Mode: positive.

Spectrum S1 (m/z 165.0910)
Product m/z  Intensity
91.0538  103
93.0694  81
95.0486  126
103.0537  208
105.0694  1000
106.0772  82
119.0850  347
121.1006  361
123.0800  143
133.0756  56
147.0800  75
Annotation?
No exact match. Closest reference: 6-Methylcoumarin, Cc1ccc2oc(=O)ccc2c1 ([M+H]+ 161.0597), shifted by +4.0313 (+H4). Ion C10H13O2+, neutral C10H12O2. Likely change: four more hydrogens. The formula is firmer than the structure. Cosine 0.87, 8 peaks. RT = 755 s.
Fragment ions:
  91.0538 C7H7+
  95.0486 C6H7O+
  103.0537 C8H7+
  105.0694 C8H9+
  119.0850 C9H11+
  121.1006 C9H13+

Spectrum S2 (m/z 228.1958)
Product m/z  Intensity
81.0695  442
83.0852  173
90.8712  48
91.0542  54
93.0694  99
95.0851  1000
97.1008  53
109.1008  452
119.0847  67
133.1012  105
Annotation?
The ion is C13H26NO2+. RT = 772 s.
Fragment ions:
  81.0695 C6H9+
  83.0852 C6H11+
  91.0542 C7H7+
  93.0694 C7H9+
  95.0851 C7H11+
  97.1008 C7H13+
  109.1008 C8H13+
  119.0847 C9H11+
  133.1012 C10H13+

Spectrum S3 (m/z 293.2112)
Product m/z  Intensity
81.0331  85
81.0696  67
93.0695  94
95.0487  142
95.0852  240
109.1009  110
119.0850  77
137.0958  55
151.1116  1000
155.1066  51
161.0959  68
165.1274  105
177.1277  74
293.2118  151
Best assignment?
The ion is C18H29O3+. RT = 779 s.
Fragment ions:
  81.0331 C5H5O+
  81.0696 C6H9+
  93.0695 C7H9+
  95.0487 C6H7O+
  95.0852 C7H11+
  109.1009 C8H13+
  119.0850 C9H11+
  137.0958 C9H13O+
  151.1116 C10H15O+
  155.1066 C9H15O2+
  161.0959 C11H13O+
  165.1274 C11H17O+
  177.1277 C12H17O+
  293.2118 C18H29O3+ (precursor)

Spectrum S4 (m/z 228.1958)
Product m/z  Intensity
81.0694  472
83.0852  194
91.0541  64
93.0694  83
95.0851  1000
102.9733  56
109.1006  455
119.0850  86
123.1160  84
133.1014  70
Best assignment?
The ion is C13H26NO2+. RT = 783 s.
Fragment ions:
  81.0694 C6H9+
  83.0852 C6H11+
  91.0541 C7H7+
  93.0694 C7H9+
  95.0851 C7H11+
  109.1006 C8H13+
  119.0850 C9H11+
  123.1160 C9H15+
  133.1014 C10H13+

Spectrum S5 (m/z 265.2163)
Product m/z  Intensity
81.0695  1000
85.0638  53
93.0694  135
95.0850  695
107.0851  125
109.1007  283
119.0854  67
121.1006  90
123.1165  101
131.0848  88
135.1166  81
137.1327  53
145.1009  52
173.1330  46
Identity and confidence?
The ion is C17H29O2+. RT = 786 s.
Fragment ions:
  81.0695 C6H9+
  85.0638 C5H9O+
  93.0694 C7H9+
  95.0850 C7H11+
  107.0851 C8H11+
  109.1007 C8H13+
  119.0854 C9H11+
  121.1006 C9H13+
  123.1165 C9H15+
  131.0848 C10H11+
  135.1166 C10H15+
  137.1327 C10H17+
  145.1009 C11H13+

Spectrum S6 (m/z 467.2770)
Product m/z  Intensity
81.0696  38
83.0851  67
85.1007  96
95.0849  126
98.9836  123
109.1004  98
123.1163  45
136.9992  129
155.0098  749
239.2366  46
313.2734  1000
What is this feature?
The ion is C22H44O8P+. Likely class: Glycerophospholipids. RT = 792 s.
Fragment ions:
  83.0851 C6H11+
  85.1007 C6H13+
  95.0849 C7H11+
  98.9836 H4O4P+
  109.1004 C8H13+
  123.1163 C9H15+
  136.9992 C3H6O4P+
  155.0098 C3H8O5P+
  239.2366 C16H31O+
  313.2734 C19H37O3+

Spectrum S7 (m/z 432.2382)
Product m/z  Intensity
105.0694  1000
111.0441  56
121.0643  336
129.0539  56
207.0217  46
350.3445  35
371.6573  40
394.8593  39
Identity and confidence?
Ion C24H34NO6+, likely [M+NH4]+ of C24H30O6; structure open. RT = 811 s.
Fragment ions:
  105.0694 C8H9+
  111.0441 C6H7O2+
  121.0643 C8H9O+
  129.0539 C6H9O3+

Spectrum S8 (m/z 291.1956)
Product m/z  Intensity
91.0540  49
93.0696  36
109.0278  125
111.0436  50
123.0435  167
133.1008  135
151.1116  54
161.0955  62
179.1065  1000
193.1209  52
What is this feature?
The ion is C18H27O3+. RT = 822 s.
Fragment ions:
  91.0540 C7H7+
  109.0278 C6H5O2+
  111.0436 C6H7O2+
  123.0435 C7H7O2+
  133.1008 C10H13+
  151.1116 C10H15O+
  161.0955 C11H13O+
  179.1065 C11H15O2+
  193.1209 C12H17O2+

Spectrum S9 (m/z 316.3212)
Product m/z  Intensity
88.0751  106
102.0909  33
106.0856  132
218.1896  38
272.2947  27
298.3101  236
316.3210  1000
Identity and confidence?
The ion is C19H42NO2+. RT = 830 s.
Fragment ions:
  272.2947 C17H38NO+
  298.3101 C19H40NO+
  316.3210 C19H42NO2+ (precursor)

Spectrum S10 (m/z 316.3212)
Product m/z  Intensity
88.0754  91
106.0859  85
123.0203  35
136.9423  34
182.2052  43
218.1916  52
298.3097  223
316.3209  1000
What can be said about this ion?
The ion is C19H42NO2+. RT = 833 s.
Fragment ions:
  298.3097 C19H40NO+
  316.3209 C19H42NO2+ (precursor)

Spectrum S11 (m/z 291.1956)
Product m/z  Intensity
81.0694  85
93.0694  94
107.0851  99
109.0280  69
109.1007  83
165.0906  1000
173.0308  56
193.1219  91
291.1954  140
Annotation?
The ion is C18H27O3+. RT = 839 s.
Fragment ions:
  81.0694 C6H9+
  93.0694 C7H9+
  107.0851 C8H11+
  109.0280 C6H5O2+
  109.1007 C8H13+
  165.0906 C10H13O2+
  193.1219 C12H17O2+
  291.1954 C18H27O3+ (precursor)

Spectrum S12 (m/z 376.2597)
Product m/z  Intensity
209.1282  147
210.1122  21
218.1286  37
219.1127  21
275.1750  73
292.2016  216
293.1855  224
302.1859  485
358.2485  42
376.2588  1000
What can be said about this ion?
The ion is C21H34N3O3+. RT = 853 s.
Fragment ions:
  209.1282 C11H17N2O2+
  210.1122 C11H16NO3+
  218.1286 C12H16N3O+
  219.1127 C12H15N2O2+
  275.1750 C16H23N2O2+
  292.2016 C16H26N3O2+
  293.1855 C16H25N2O3+
  302.1859 C17H24N3O2+
  358.2485 C21H32N3O2+
  376.2588 C21H34N3O3+ (precursor)

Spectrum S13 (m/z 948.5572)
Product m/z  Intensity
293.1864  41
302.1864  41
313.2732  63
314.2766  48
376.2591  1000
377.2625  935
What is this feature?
Unknown. RT = 856 s

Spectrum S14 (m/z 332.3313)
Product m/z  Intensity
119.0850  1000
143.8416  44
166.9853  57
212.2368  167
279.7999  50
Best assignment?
The ion is C23H42N+. Likely class: Benzene and substituted derivatives. RT = 864 s.
Fragment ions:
  119.0850 C9H11+
  212.2368 C14H30N+

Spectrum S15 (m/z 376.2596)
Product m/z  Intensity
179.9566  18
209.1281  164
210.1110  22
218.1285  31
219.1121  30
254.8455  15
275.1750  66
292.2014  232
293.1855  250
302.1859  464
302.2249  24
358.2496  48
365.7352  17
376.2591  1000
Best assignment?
The ion is C21H34N3O3+. RT = 867 s.
Fragment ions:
  209.1281 C11H17N2O2+
  210.1110 C11H16NO3+
  218.1285 C12H16N3O+
  219.1121 C12H15N2O2+
  275.1750 C16H23N2O2+
  292.2014 C16H26N3O2+
  293.1855 C16H25N2O3+
  302.1859 C17H24N3O2+
  376.2591 C21H34N3O3+ (precursor)

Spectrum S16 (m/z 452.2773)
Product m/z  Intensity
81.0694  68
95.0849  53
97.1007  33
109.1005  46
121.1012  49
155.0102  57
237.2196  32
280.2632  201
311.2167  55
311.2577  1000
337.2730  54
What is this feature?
LPE 16:1, C21H42NO7P, [M+H]+; lysophosphatidylethanolamine by its class-specific fragments. Double-bond position and branching are not determined. RT = 867 s.
Fragment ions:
  81.0694 C6H9+
  95.0849 C7H11+
  109.1005 C8H13+
  121.1012 C9H13+
  155.0102 C3H8O5P+
  280.2632 C18H34NO+
  311.2577 C19H35O3+

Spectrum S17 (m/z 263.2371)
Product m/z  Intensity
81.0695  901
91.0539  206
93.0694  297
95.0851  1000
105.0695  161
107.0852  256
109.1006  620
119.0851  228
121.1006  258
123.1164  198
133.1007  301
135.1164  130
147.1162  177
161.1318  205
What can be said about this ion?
The ion is C18H31O+. Likely class: Fatty Acyls. RT = 874 s.
Fragment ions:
  81.0695 C6H9+
  91.0539 C7H7+
  93.0694 C7H9+
  95.0851 C7H11+
  105.0695 C8H9+
  107.0852 C8H11+
  109.1006 C8H13+
  119.0851 C9H11+
  121.1006 C9H13+
  123.1164 C9H15+
  133.1007 C10H13+
  135.1164 C10H15+
  147.1162 C11H15+
  161.1318 C12H17+

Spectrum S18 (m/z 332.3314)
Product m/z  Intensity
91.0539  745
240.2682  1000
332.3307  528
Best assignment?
Benzyl-dimethyl-tetradecylammonium, CCCCCCCCCCCCCC[N+](C)(C)Cc1ccccc1 or a close isomer (C23H42N, [M]+). Likely class: Benzene and substituted derivatives. RT = 878 s.
Possible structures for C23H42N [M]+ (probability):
  Benzyl-dimethyl-tetradecylammonium, CCCCCCCCCCCCCC[N+](C)(C)Cc1ccccc1: 0.98
  not listed: 0.02
Fragment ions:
  91.0539 C7H7+
  240.2682 C16H34N+
  332.3307 C23H42N+ (precursor)

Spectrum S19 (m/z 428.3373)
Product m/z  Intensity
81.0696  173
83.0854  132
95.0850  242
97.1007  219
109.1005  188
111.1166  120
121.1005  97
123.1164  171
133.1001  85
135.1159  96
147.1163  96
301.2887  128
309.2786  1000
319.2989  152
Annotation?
The ion is C24H46NO5+. RT = 879 s.
Fragment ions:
  81.0696 C6H9+
  83.0854 C6H11+
  95.0850 C7H11+
  97.1007 C7H13+
  109.1005 C8H13+
  111.1166 C8H15+
  121.1005 C9H13+
  123.1164 C9H15+
  133.1001 C10H13+
  135.1159 C10H15+
  147.1163 C11H15+
  301.2887 C22H37+
  309.2786 C20H37O2+
  319.2989 C22H39O+

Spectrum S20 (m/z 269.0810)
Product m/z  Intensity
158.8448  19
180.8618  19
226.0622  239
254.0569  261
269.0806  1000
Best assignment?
Ion C16H13O4+, likely [M+H]+ of C16H12O4; structure open. Likely class: Flavonoids. RT = 895 s.
Possible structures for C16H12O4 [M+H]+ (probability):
  Tectochrysin, COc1cc(O)c2c(=O)cc(-c3ccccc3)oc2c1: 0.13
  5-Hydroxy-4'-methoxyflavone, COc1ccc(-c2cc(=O)c3c(O)cccc3o2)cc1: 0.05
  Trigraecum, COc1cc2c(=O)cc(-c3ccccc3)oc2cc1O: 0.04
  not listed: 0.78
Fragment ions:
  226.0622 C14H10O3+•
  254.0569 C15H10O4+•
  269.0806 C16H13O4+ (precursor)

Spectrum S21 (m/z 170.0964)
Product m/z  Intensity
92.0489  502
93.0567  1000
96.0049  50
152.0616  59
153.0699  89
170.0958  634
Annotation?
The ion is C12H12N+. RT = 903 s.
Fragment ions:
  92.0489 C6H6N+
  93.0567 C6H7N+•
  153.0699 C12H9+
  170.0958 C12H12N+ (precursor)

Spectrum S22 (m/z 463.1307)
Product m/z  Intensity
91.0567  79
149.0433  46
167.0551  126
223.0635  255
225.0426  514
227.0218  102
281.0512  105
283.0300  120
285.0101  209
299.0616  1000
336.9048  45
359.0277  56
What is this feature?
Level 2: C23H25F3N2O5S | [M+H-2H2O]+ | CC1CN(c2ccc(OC(F)(F)F)cc2)CC(C)N1S(=O)(=O)c1cccc2c1CC(C(=O)O)C2. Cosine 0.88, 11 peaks. RT = 904 s.
Fragment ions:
  91.0567 C4H11S+
  149.0433 C6H10FOS+
  281.0512 C16H7F2N2O+
  299.0616 C16H9F2N2O2+
  359.0277 C17H9F2N2O3S+

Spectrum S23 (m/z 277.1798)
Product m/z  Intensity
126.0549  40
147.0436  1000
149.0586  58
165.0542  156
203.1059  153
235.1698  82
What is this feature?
Ion C17H25O3+, likely [M+H]+ of C17H24O3; structure open. Likely class: Cinnamic acids and derivatives. RT = 904 s.
Possible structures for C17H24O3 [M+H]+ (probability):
  3,5-Di-tert-butyl-4-hydroxycinnamic acid, (E)-, CC(C)(C)c1cc(C=CC(=O)O)cc(C(C)(C)C)c1O: 0.48
  butyl 3-(4-butoxyphenyl)prop-2-enoate, CCCCOC(=O)C=Cc1ccc(OCCCC)cc1: 0.06
  not listed: 0.46
Fragment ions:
  147.0436 C9H7O2+
  149.0586 C9H9O2+
  165.0542 C9H9O3+
  203.1059 C13H15O2+

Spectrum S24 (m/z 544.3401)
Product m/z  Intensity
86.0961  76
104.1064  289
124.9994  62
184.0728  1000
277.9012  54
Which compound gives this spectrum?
[M+H]+ of LPC 20:4, C28H50NO7P (rule-based lipid annotation). Double-bond position and branching are not determined. RT = 905 s.
Fragment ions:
  86.0961 C5H12N+
  104.1064 C5H14NO+
  124.9994 C2H6O4P+
  184.0728 C5H15NO4P+

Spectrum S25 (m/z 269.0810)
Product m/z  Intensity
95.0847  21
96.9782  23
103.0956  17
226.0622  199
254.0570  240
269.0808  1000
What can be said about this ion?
Ion C16H13O4+, likely [M+H]+ of C16H12O4; structure open. RT = 907 s.
Possible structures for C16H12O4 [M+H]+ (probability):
  Tectochrysin, COc1cc(O)c2c(=O)cc(-c3ccccc3)oc2c1: 0.11
  Trigraecum, COc1cc2c(=O)cc(-c3ccccc3)oc2cc1O: 0.05
  not listed: 0.84
Fragment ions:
  226.0622 C14H10O3+•
  254.0570 C15H10O4+•
  269.0808 C16H13O4+ (precursor)

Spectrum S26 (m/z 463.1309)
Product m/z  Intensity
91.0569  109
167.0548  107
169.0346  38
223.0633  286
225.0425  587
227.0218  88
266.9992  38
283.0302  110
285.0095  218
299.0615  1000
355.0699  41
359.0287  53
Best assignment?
The ion is C23H22F3N2O3S+. RT = 907 s.
Fragment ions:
  91.0569 C4H11S+
  299.0615 C16H9F2N2O2+
  355.0699 C19H13F2N2OS+
  359.0287 C17H9F2N2O3S+

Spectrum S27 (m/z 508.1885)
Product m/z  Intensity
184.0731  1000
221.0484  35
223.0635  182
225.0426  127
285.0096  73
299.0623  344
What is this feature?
Not annotated. RT = 909 s

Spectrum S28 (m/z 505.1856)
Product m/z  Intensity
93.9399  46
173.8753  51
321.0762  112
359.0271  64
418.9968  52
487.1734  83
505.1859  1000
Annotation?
No annotation. RT = 909 s

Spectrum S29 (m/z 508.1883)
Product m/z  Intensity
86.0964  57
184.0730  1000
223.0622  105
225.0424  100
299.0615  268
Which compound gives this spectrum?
Unassigned. RT = 912 s

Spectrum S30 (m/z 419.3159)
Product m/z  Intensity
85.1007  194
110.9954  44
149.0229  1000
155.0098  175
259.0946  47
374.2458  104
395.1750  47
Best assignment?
Ion C26H43O4+, likely [M+H]+ of C26H42O4; structure open. Likely class: Benzene and substituted derivatives. RT = 918 s.
Possible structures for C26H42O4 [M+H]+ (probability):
  Diisononyl phthalate, CC(C)CCCCCCOC(=O)c1ccccc1C(=O)OCCCCCCC(C)C: 0.30
  2-(16-methylheptadecoxycarbonyl)benzoic acid, CC(C)CCCCCCCCCCCCCCCOC(=O)c1ccccc1C(=O)O: 0.06
  2-octadecoxycarbonylbenzoic acid, CCCCCCCCCCCCCCCCCCOC(=O)c1ccccc1C(=O)O: 0.06
  Octyl decyl phthalate, CCCCCCCCCCOC(=O)c1ccccc1C(=O)OCCCCCCCC: 0.06
  Dinonyl phthalate, CCCCCCCCCOC(=O)c1ccccc1C(=O)OCCCCCCCCC: 0.04
  not listed: 0.48
Fragment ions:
  85.1007 C6H13+
  149.0229 C8H5O3+

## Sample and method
Source: Sorghum bicolor
MS platform: Orbitrap Fusion
Sample metadata: material: root; strain: accession PI56; method: HSS T3 reversed-phase LC, positive ESI, Orbitrap Fusion
Project: Sorghum Root Metabolomics
Repository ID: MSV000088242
